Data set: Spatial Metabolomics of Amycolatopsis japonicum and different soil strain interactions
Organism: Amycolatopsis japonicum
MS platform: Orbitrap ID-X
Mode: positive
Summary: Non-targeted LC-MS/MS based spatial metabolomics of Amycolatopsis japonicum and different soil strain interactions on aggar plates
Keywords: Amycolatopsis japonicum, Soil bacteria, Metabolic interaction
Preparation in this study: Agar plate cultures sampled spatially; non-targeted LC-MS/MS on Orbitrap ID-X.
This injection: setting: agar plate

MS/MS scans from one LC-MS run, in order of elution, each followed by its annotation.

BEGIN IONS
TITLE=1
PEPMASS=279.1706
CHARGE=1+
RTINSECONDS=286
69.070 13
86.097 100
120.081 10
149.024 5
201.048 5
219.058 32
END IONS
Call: C15H23N2O3+; most likely C15H22N2O3 as [M+H]+. No structure assigned. Likely class: Carboxylic acids and derivatives.
Possible structures for C15H22N2O3 [M+H]+ (probability): H-Ile-Phe, CCC(C)C(N)C(=O)NC(Cc1ccccc1)C(=O)O, p=0.17 | H-Leu-Phe-OH, CC(C)CC(N)C(=O)NC(Cc1ccccc1)C(=O)O, p=0.06 | none of these, p=0.77
Assigned peaks: 149.024: C8H5O3+ | 120.081: C8H10N+ | 86.097: C5H12N+ | 69.070: C5H9+

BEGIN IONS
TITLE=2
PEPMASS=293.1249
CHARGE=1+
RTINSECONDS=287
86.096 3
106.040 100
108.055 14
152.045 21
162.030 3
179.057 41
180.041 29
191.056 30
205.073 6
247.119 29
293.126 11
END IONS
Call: Ion formula probably C13H17N4O4+.
Assigned peaks: 293.126: C13H17N4O4+ (precursor) | 247.119: C12H15N4O2+ (CH2O2 lost) | 205.073: C9H9N4O2+ (C4H8O2 lost) | 191.056: C8H7N4O2+ | 180.041: C7H6N3O3+ | 179.057: C7H7N4O2+ | 152.045: C6H6N3O2+ | 108.055: C5H6N3+ | 106.040: C5H4N3+

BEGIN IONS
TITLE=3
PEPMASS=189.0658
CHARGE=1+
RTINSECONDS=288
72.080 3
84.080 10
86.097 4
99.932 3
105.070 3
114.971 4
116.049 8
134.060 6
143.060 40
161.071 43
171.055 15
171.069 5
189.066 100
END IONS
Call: C10H9N2O2+; most likely C10H8N2O2 as [M+H]+. No structure assigned.
Assigned peaks: 189.066: C10H9N2O2+ (precursor) | 171.055: C10H7N2O+ (H2O lost) | 161.071: C9H9N2O+ (CO lost) | 143.060: C9H7N2+ (CH2O2 lost) | 134.060: C8H8NO+ (C2HNO lost) | 116.049: C8H6N+ (C2H3NO2 lost) | 105.070: C8H9+ (C2N2O2 lost)

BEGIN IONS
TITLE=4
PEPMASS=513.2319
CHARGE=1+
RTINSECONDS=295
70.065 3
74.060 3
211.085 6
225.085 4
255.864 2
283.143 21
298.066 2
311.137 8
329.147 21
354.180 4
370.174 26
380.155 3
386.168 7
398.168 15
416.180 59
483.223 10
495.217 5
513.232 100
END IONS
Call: C24H34N4NaO7+; most likely C24H34N4O7 as [M+Na]+. No structure assigned. Likely class: Polypeptides.
Assigned peaks: 513.232: C24H34N4NaO7+ (precursor) | 398.168: C19H25N3NaO5+ | 386.168: C18H25N3NaO5+ | 370.174: C18H25N3NaO4+ | 354.180: C20H24N3O3+ | 329.147: C16H22N2NaO4+ | 311.137: C16H20N2NaO3+ | 298.066: C11H12N3O7+ | 283.143: C17H19N2O2+ | 211.085: C11H12N2NaO+ | 74.060: C3H8NO+ | 70.065: C4H8N+

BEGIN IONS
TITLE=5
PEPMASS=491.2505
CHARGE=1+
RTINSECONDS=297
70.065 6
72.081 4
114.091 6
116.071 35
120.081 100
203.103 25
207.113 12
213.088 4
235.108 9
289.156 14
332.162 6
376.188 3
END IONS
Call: C24H35N4O7+; most likely C24H34N4O7 as [M+H]+. No structure assigned. Likely class: Polypeptides.
Possible structures for C24H34N4O7 [M+H]+ (probability): CC(=O)NC(C(=O)NC(Cc1ccccc1)C(=O)NC(CO)C(=O)N1CCCC1C(=O)O)C(C)C (in silico), p=0.18 | none of these, p=0.82
Assigned peaks: 235.108: C12H15N2O3+ | 213.088: C9H13N2O4+ | 207.113: C11H15N2O2+ | 203.103: C8H15N2O4+ | 120.081: C8H10N+ | 116.071: C5H10NO2+ | 114.091: C6H12NO+ | 72.081: C4H10N+ | 70.065: C4H8N+

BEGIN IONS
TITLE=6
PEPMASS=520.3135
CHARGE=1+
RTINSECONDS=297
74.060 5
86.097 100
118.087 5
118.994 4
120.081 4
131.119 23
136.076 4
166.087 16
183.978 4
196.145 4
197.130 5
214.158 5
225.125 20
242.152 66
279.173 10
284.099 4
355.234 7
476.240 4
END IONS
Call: C26H42N5O6+; most likely C26H41N5O6 as [M+H]+. No structure assigned. Likely class: Polypeptides.
Possible structures for C26H41N5O6 [M+H]+ (probability): CC(C)CC(N)C(=O)NC(CCC(N)=O)C(=O)NC(CC(C)C)C(=O)NC(Cc1ccccc1)C(=O)O (in silico), p=0.09 | CCC(C)C(NC(=O)C(CCC(N)=O)NC(=O)C(N)CC(C)C)C(=O)NC(Cc1ccccc1)C(=O)O (in silico), p=0.03 | none of these, p=0.88
Assigned peaks: 355.234: C17H31N4O4+ | 279.173: C20H23O+ | 225.125: C14H15N3+• | 214.158: C15H20N+ | 120.081: C8H10N+ | 86.097: C5H12N+ | 74.060: C3H8NO+

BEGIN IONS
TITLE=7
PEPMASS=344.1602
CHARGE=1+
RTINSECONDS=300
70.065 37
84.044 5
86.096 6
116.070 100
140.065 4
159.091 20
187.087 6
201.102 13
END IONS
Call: C18H22N3O4+; most likely C18H21N3O4 as [M+H]+. No structure assigned. Likely class: Carboxylic acids and derivatives.
Possible structures for C18H21N3O4 [M+H]+ (probability): CC(=O)NC(Cc1c[nH]c2ccccc12)C(=O)N1CCCC1C(=O)O (in silico), p=0.22 | none of these, p=0.78
Assigned peaks: 201.102: C12H13N2O+ | 187.087: C11H11N2O+ | 159.091: C10H11N2+ | 116.070: C5H10NO2+ | 86.096: C5H12N+ | 84.044: C4H6NO+ | 70.065: C4H8N+

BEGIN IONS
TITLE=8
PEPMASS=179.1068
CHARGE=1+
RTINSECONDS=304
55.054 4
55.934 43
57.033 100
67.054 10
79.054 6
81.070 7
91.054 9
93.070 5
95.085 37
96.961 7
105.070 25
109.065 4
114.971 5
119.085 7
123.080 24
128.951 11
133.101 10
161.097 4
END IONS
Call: The ion is C11H15O2+.
Assigned peaks: 161.097: C11H13O+ (H2O lost) | 133.101: C10H13+ (CH2O2 lost) | 123.080: C8H11O+ (C3H4O lost) | 119.085: C9H11+ (C2H4O2 lost) | 105.070: C8H9+ (C3H6O2 lost) | 95.085: C7H11+ (C4H4O2 lost) | 93.070: C7H9+ (C4H6O2 lost) | 91.054: C7H7+ (C4H8O2 lost) | 81.070: C6H9+ (C5H6O2 lost) | 79.054: C6H7+ | 67.054: C5H7+ | 57.033: C3H5O+ | 55.054: C4H7+
